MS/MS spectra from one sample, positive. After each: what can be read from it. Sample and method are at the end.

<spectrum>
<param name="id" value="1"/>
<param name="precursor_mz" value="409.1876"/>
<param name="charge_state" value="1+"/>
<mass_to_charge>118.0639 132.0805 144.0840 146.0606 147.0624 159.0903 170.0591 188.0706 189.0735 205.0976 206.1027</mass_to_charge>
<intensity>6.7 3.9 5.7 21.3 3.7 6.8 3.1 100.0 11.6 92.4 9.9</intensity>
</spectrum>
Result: Ion formula C22H25N4O4+; adduct and structure open. Retention 95 s.
Assigned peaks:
  205.0976: C11H13N2O2+
  188.0706: C11H10NO2+
  146.0606: C9H8NO+

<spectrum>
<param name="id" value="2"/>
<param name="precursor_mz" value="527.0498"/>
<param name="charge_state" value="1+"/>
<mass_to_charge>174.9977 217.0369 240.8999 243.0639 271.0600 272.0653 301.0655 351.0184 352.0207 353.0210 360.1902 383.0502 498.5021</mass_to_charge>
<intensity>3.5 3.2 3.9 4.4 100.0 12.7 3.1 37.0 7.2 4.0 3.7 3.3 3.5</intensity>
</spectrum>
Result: Ion formula C21H19O14S+; adduct and structure open. Retention 132 s.
Possible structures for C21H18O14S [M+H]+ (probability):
  O=C(O)C1OC(Oc2cc(O)c3c(=O)cc(-c4ccc(OS(=O)(=O)O)cc4)oc3c2)C(O)C(O)C1O, p=22%
  O=C(O)C1OC(Oc2cc(O)c3c(=O)c(-c4ccc(OS(=O)(=O)O)cc4)coc3c2)C(O)C(O)C1O, p=11%
  O=C(O)C1OC(Oc2ccc(-c3coc4cc(OS(=O)(=O)O)cc(O)c4c3=O)cc2)C(O)C(O)C1O, p=5%
  not listed, p=62%
Assigned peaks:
  271.0600: C15H11O5+

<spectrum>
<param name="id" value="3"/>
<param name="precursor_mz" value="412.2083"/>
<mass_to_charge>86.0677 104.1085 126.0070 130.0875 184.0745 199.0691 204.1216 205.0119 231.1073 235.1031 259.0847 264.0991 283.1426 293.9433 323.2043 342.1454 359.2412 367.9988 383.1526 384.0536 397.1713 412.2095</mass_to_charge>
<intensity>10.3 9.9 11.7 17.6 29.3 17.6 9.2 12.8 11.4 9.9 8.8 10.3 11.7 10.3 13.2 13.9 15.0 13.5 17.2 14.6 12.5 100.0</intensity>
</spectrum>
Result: Unknown. Retention 142 s.

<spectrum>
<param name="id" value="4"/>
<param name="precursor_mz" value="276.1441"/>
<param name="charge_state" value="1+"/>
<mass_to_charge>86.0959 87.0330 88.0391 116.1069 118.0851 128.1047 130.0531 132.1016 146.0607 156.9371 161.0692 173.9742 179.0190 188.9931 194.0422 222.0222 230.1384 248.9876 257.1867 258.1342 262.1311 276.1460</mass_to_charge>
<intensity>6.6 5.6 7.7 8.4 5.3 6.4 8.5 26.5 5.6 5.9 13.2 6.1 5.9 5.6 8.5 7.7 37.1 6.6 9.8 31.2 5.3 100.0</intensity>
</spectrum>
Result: Ion formula C12H22NO6+; adduct and structure open. Retention 25 s.
Assigned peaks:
  276.1460: C12H22NO6+ (precursor)
  258.1342: C12H20NO5+ (loss of H2O)
  230.1384: C11H20NO4+ (loss of CH2O2)
  146.0607: C9H8NO+ (loss of C3H14O5)
  132.1016: C6H14NO2+ (loss of C6H8O4)
  116.1069: C6H14NO+ (loss of C6H8O5)
  88.0391: C3H6NO2+ (loss of C9H16O4)
  86.0959: C5H12N+ (loss of C7H10O6)

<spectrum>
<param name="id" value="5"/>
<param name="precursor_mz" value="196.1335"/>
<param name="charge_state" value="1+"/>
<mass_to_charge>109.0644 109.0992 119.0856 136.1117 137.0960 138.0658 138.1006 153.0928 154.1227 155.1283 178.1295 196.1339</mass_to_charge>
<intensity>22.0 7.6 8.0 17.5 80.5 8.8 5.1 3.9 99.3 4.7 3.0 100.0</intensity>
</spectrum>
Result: Ion formula C11H18NO2+; adduct and structure open. Retention 152 s.
Assigned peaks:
  196.1339: C11H18NO2+ (precursor)
  154.1227: C9H16NO+ (loss of C2H2O)
  137.0960: C9H13O+ (loss of C2H5NO)
  136.1117: C9H14N+ (loss of C2H4O2)
  119.0856: C9H11+ (loss of C2H7NO2)
  109.0644: C7H9O+ (loss of C4H9NO)

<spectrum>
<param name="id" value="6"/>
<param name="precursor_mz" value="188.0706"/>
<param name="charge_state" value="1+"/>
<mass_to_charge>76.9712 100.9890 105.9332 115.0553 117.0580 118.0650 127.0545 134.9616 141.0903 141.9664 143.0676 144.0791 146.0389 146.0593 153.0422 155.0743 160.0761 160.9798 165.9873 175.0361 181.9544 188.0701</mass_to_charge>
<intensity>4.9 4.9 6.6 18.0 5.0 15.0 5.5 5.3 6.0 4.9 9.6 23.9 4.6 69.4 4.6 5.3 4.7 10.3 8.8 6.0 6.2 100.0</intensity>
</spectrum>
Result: Ion formula C11H10NO2+; adduct and structure open. Retention 88 s.
Assigned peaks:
  188.0701: C11H10NO2+ (precursor)
  160.0761: C10H10NO+ (loss of CO)
  146.0593: C9H8NO+ (loss of C2H2O)
  127.0545: C10H7+ (loss of CH3NO2)
  118.0650: C8H8N+ (loss of C3H2O2)
  115.0553: C9H7+ (loss of C2H3NO2)

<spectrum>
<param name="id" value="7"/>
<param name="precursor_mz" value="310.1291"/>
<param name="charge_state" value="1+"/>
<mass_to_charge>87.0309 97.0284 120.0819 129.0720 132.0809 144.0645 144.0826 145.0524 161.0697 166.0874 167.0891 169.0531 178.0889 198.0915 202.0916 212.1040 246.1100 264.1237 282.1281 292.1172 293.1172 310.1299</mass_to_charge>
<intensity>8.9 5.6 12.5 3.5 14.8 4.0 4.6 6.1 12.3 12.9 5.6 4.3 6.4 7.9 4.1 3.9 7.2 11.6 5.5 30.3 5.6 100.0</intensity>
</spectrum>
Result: Ion formula C15H20NO6+; adduct and structure open. Retention 81 s.
Assigned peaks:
  310.1299: C15H20NO6+ (precursor)
  292.1172: C15H18NO5+ (loss of H2O)
  264.1237: C14H18NO4+ (loss of CH2O2)
  212.1040: C11H16O4+•
  198.0915: C13H12NO+ (loss of C2H8O5)
  169.0531: C11H7NO+•
  145.0524: C9H7NO+•
  132.0809: C9H10N+ (loss of C6H10O6)
  97.0284: C5H5O2+

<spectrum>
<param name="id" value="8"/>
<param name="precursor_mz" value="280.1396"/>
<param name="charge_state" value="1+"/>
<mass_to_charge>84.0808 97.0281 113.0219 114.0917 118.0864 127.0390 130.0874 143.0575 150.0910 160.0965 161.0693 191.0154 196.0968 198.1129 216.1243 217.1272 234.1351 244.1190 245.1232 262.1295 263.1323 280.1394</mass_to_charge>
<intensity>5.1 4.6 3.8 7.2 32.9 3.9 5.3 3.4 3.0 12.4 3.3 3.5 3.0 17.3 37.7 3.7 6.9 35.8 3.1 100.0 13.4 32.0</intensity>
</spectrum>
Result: Ion C11H22NO7+, likely [M+H]+ of C11H21NO7; structure open. Retention 18 s.
Possible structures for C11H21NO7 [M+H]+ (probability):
  N-(1-Deoxy-1-fructosyl)valine, CC(C)C(NCC1(O)OC(CO)C(O)C1O)C(=O)O, p=15%
  CC(C)C(NCC(=O)C(O)C(O)C(O)CO)C(=O)O, p=8%
  N-(1-deoxy-fructopyranos-1-yl)-valine betaine, CC(C)C(NCC1(O)OCC(O)C(O)C1O)C(=O)O, p=7%
  not listed, p=70%
Assigned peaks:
  280.1394: C11H22NO7+ (precursor)
  262.1295: C11H20NO6+ (loss of H2O)
  244.1190: C11H18NO5+ (loss of 2 H2O)
  198.1129: C10H16NO3+ (loss of CH6O4)
  160.0965: C7H14NO3+ (loss of C4H8O4)
  118.0864: C5H12NO2+ (loss of C6H10O5)
  114.0917: C6H12NO+ (loss of C5H10O6)
  97.0281: C5H5O2+ (loss of C6H17NO5)
  84.0808: C5H10N+ (loss of C6H12O7)

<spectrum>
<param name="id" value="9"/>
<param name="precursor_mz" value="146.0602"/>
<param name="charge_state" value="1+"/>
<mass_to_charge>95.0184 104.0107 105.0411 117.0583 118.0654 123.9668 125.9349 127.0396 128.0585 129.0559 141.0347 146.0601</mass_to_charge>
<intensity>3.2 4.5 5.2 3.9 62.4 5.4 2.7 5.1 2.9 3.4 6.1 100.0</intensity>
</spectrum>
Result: Ion formula C9H8NO+; adduct and structure open. Retention 91 s.
Assigned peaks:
  146.0601: C9H8NO+ (precursor)
  118.0654: C8H8N+ (loss of CO)

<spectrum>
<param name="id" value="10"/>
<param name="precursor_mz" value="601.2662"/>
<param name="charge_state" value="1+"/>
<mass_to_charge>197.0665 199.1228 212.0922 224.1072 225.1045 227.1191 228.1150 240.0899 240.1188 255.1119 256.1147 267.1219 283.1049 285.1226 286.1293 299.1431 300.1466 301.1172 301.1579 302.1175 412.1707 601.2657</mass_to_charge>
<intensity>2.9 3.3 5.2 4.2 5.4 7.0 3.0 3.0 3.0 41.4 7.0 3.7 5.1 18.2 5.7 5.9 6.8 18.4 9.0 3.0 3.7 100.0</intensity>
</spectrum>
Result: Ion C33H37N4O7+, likely [M+H]+ of C33H36N4O7; structure open. Retention 195 s.
Assigned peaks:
  601.2657: C33H37N4O7+ (precursor)
  412.1707: C30H22NO+ (loss of C3H15N3O6)
  302.1175: C20H16NO2+
  301.1579: C22H21O+
  301.1172: C16H17N2O4+
  300.1466: C17H20N2O3+•
  299.1431: C22H19O+
  286.1293: C13H20NO6+
  285.1226: C16H17N2O3+
  267.1219: C14H19O5+
  255.1119: C15H15N2O2+
  240.1188: C7H18N3O6+
  227.1191: C14H15N2O+
  224.1072: C15H14NO+
  212.0922: C10H14NO4+
  199.1228: C13H15N2+

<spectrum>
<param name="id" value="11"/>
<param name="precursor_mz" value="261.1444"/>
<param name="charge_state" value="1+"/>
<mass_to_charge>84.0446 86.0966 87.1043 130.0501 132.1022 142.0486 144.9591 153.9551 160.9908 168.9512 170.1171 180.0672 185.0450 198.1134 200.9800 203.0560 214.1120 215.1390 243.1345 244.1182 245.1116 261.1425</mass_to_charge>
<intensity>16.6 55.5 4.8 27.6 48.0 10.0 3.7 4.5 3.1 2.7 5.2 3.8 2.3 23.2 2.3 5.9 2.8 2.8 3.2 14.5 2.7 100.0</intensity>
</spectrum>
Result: Neutral formula C11H20N2O5 ([M+H]+); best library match gamma-Glutamylleucine, SMILES CC(C)CC(N=C(O)CCC(N)C(=O)O)C(=O)O. Isomers are not excluded. Retention 97 s.
Assigned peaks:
  261.1425: C11H21N2O5+ (precursor)
  244.1182: C11H18NO5+ (loss of NH3)
  243.1345: C11H19N2O4+ (loss of H2O)
  198.1134: C10H16NO3+ (loss of CH5NO2)
  170.1171: C9H16NO2+ (loss of C2H5NO3)
  132.1022: C6H14NO2+ (loss of C5H7NO3)
  130.0501: C5H8NO3+ (loss of C6H13NO2)
  86.0966: C5H12N+ (loss of C6H9NO5)
  84.0446: C4H6NO+ (loss of C7H15NO4)

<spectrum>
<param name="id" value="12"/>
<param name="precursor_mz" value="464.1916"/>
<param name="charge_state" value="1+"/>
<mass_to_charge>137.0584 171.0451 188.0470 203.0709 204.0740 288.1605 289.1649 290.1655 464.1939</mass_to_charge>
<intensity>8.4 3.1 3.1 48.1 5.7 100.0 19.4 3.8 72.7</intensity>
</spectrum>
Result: Ion C23H30NO9+, likely [M+H]+ of C23H29NO9; structure open. Retention 219 s.
Possible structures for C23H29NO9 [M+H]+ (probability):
  COc1cc(C=CC=CC(=O)N2CCCCC2)ccc1OC1OC(C(=O)O)C(O)C(O)C1O (in silico), p=21%
  COc1ccc(C=CC=CC(=O)N2CCCCC2)cc1OC1OC(C(=O)O)C(O)C(O)C1O (in silico), p=3%
  not listed, p=76%
Assigned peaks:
  464.1939: C23H30NO9+ (precursor)
  288.1605: C17H22NO3+ (loss of C6H8O6)
  203.0709: C12H11O3+

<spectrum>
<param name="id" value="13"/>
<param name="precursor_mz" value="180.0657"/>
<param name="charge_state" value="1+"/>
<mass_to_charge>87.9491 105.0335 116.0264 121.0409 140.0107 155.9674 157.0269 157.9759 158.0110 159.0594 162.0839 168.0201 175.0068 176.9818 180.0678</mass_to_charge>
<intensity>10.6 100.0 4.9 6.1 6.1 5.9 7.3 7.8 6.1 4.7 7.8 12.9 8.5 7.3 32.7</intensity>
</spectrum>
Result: Ion formula C9H10NO3+; adduct and structure open. Retention 110 s.
Assigned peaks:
  105.0335: C7H5O+ (loss of C2H5NO2)

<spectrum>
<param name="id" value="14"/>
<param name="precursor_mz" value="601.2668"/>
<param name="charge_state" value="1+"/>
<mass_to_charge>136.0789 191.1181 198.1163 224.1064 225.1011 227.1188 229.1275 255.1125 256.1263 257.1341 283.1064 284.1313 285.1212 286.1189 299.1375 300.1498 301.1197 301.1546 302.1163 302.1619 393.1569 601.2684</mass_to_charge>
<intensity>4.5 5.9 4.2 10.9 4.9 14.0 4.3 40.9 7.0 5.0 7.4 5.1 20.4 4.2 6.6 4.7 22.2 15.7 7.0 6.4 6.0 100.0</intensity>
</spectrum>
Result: Ion C33H37N4O7+, likely [M+H]+ of C33H36N4O7; structure open. Class: Tetrapyrroles and derivatives. Retention 197 s.
Assigned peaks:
  601.2684: C33H37N4O7+ (precursor)
  393.1569: C21H21N4O4+
  302.1619: C17H22N2O3+•
  301.1546: C17H21N2O3+
  301.1197: C16H17N2O4+
  300.1498: C20H18N3+
  299.1375: C14H21NO6+•
  286.1189: C15H16N3O3+
  285.1212: C13H19NO6+•
  283.1064: C16H15N2O3+
  257.1341: C8H21N2O7+
  255.1125: C15H15N2O2+
  227.1188: C14H15N2O+
  224.1064: C15H14NO+
  198.1163: C13H14N2+•
  191.1181: C11H15N2O+

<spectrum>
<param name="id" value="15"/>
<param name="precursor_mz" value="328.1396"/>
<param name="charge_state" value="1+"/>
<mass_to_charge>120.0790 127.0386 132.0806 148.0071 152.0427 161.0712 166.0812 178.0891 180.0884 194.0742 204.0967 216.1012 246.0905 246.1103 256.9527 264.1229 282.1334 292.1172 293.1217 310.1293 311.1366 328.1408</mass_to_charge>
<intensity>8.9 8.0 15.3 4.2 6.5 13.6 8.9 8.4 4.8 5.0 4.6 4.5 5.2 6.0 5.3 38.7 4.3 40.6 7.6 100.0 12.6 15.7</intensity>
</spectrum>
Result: Ion C15H22NO7+, likely [M+H]+ of C15H21NO7; structure open. Retention 38 s.
Assigned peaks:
  328.1408: C15H22NO7+ (precursor)
  311.1366: C15H21NO6+•
  310.1293: C15H20NO6+ (loss of H2O)
  292.1172: C15H18NO5+ (loss of 2 H2O)
  282.1334: C14H20NO5+ (loss of CH2O2)
  264.1229: C14H18NO4+ (loss of CH2O2 + H2O)
  216.1012: C13H14NO2+ (loss of C2H8O5)
  132.0806: C9H10N+ (loss of C6H12O7)
  127.0386: C6H7O3+

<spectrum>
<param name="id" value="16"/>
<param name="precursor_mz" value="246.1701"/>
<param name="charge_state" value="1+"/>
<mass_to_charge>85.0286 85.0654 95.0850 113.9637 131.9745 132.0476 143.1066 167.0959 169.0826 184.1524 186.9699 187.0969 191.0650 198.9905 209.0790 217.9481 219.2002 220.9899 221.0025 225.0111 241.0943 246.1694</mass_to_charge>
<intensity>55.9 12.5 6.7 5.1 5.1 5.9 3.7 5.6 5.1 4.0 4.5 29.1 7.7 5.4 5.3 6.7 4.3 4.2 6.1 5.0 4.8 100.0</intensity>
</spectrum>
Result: Ion formula C12H24NO4+; adduct and structure open. Retention 109 s.
Assigned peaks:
  246.1694: C12H24NO4+ (precursor)
  187.0969: C9H15O4+ (loss of C3H9N)
  143.1066: C8H15O2+ (loss of C4H9NO2)
  95.0850: C7H11+ (loss of C5H13NO4)
  85.0654: C5H9O+ (loss of C7H15NO3)
  85.0286: C4H5O2+ (loss of C8H19NO2)

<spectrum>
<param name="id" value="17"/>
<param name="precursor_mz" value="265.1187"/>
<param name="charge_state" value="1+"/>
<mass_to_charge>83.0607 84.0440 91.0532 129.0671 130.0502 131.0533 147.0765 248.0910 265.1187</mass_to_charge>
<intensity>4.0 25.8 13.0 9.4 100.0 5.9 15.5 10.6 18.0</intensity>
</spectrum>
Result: [M+H]+, C13H16N2O4, NC(=O)CCC(NC(=O)Cc1ccccc1)C(=O)O, Phenylacetylglutamine [level 2]. Retention 111 s.
Assigned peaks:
  265.1187: C13H17N2O4+ (precursor)
  248.0910: C13H14NO4+ (loss of NH3)
  147.0765: C5H11N2O3+ (*NC(CCC(N)=O)C(=O)O)
  130.0502: C5H8NO3+ (*C(CCC(N)=O)C(=O)O)
  84.0440: C4H6NO+ (loss of C9H11NO3)
  83.0607: C4H7N2+ (loss of C9H10O4)

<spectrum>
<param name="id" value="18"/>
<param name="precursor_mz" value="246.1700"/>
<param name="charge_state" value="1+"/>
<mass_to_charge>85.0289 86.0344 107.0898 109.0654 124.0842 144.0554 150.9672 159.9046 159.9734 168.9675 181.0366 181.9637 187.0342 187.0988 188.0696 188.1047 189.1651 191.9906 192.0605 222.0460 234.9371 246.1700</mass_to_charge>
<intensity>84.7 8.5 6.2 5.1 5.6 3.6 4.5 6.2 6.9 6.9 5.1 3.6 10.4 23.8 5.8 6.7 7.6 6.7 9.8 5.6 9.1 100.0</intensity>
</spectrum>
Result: Ion formula C12H24NO4+; adduct and structure open. Retention 110 s.
Assigned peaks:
  246.1700: C12H24NO4+ (precursor)
  109.0654: C7H9O+ (loss of C5H15NO3)
  85.0289: C4H5O2+ (loss of C8H19NO2)

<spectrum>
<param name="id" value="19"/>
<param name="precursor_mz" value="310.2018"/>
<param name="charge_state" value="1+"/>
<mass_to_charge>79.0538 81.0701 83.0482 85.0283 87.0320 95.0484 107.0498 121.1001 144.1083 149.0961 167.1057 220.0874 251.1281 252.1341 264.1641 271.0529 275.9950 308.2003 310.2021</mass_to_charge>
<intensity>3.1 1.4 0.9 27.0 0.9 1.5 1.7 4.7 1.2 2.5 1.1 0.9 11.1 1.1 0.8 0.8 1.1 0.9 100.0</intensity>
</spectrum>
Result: Ion formula C17H28NO4+; adduct and structure open. Retention 224 s.
Assigned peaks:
  310.2021: C17H28NO4+ (precursor)
  251.1281: C14H19O4+ (loss of C3H9N)
  149.0961: C10H13O+ (loss of C7H15NO3)
  107.0498: C7H7O+
  95.0484: C6H7O+
  85.0283: C4H5O2+
  81.0701: C6H9+
  79.0538: C6H7+

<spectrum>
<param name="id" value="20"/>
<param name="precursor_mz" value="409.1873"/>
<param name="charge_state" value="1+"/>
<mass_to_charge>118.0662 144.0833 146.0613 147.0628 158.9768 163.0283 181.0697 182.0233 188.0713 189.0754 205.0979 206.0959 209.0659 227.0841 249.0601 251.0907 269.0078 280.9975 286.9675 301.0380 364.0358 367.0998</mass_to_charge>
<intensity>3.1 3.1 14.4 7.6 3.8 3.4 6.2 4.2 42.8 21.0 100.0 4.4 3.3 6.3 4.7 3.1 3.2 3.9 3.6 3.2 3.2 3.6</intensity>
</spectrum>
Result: Ion formula C22H25N4O4+; adduct and structure open. Class: Indoles and derivatives. Retention 96 s.
Assigned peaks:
  206.0959: C15H12N+
  205.0979: C11H13N2O2+
  188.0713: C11H10NO2+

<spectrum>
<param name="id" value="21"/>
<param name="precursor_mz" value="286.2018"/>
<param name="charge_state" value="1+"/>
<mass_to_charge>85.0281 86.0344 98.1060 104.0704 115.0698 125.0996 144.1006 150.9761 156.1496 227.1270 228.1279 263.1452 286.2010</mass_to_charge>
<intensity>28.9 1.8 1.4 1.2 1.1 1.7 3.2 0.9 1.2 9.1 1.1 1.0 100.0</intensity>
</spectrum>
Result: CAR 8:1, C15H27NO4, [M+H]+; acylcarnitine by its class-specific fragments. Retention 187 s.
Assigned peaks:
  286.2010: C15H28NO4+ (precursor)
  227.1270: C12H19O4+ (loss of C3H9N)
  104.0704: C4H10NO2+ (loss of C11H18O2)
  85.0281: C4H5O2+

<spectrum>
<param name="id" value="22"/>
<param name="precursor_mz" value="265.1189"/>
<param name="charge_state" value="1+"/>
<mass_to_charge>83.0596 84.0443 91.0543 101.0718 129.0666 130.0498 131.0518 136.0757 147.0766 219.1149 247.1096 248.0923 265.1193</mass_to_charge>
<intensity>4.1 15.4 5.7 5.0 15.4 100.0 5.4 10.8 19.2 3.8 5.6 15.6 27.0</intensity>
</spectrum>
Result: Neutral formula C13H16N2O4 ([M+H]+); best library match Phenylacetylglutamine, SMILES NC(=O)CCC(NC(=O)Cc1ccccc1)C(=O)O. Retention 114 s.
Assigned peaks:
  265.1193: C13H17N2O4+ (precursor)
  248.0923: C13H14NO4+ (loss of NH3)
  147.0766: C5H11N2O3+ (*NC(CCC(N)=O)C(=O)O)
  136.0757: C8H10NO+ (*NC(=O)Cc1ccccc1)
  130.0498: C5H8NO3+ (*C(CCC(N)=O)C(=O)O)
  129.0666: C5H9N2O2+ (loss of C8H8O2)
  101.0718: C4H9N2O+ (loss of C9H8O3)
  91.0543: C7H7+ benzyl/tropylium
  84.0443: C4H6NO+ (loss of C9H11NO3)
  83.0596: C4H7N2+ (loss of C9H10O4)

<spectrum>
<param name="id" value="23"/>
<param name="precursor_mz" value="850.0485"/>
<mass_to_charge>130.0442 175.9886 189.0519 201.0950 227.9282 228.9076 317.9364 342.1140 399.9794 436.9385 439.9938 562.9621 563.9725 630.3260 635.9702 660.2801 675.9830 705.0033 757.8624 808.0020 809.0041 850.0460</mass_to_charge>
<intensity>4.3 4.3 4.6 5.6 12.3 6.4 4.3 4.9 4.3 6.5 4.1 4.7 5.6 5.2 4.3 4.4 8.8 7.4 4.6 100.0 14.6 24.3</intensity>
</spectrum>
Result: Unknown. Retention 132 s.

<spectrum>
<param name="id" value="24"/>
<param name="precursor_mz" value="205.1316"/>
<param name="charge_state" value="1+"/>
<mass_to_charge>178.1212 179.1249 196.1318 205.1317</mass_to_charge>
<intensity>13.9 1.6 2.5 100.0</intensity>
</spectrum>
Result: Ion formula C10H18N2NaO+; adduct and structure open. Retention 188 s.
Assigned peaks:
  205.1317: C10H18N2NaO+ (precursor)
  178.1212: C9H17NNaO+ (loss of HCN)

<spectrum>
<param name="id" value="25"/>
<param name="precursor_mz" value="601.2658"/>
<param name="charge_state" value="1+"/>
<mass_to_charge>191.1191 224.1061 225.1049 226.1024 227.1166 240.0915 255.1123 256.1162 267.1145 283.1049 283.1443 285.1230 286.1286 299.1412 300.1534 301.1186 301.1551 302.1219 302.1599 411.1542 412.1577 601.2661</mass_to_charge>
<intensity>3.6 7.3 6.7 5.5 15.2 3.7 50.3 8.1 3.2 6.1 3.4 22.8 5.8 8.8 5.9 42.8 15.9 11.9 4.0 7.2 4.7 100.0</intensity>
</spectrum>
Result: Ion C33H37N4O7+, likely [M+H]+ of C33H36N4O7; structure open. Retention 196 s.
Assigned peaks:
  601.2661: C33H37N4O7+ (precursor)
  411.1542: C22H23N2O6+ (loss of C11H14N2O)
  301.1551: C17H21N2O3+
  301.1186: C16H17N2O4+
  299.1412: C20H17N3+•
  285.1230: C16H17N2O3+
  283.1443: C17H19N2O2+
  255.1123: C15H15N2O2+
  226.1024: C6H16N3O6+

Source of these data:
Organism: Homo sapiens
Instrument: maXis 4G
Preparation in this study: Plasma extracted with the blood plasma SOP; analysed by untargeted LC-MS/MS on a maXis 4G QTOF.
Sample: clinical group: liver cirrhosis; material: blood plasma
Data set: Nobel twin study blood plasma
Tags: blood, serum, twins, NAFLD, Cirrhosis
Repository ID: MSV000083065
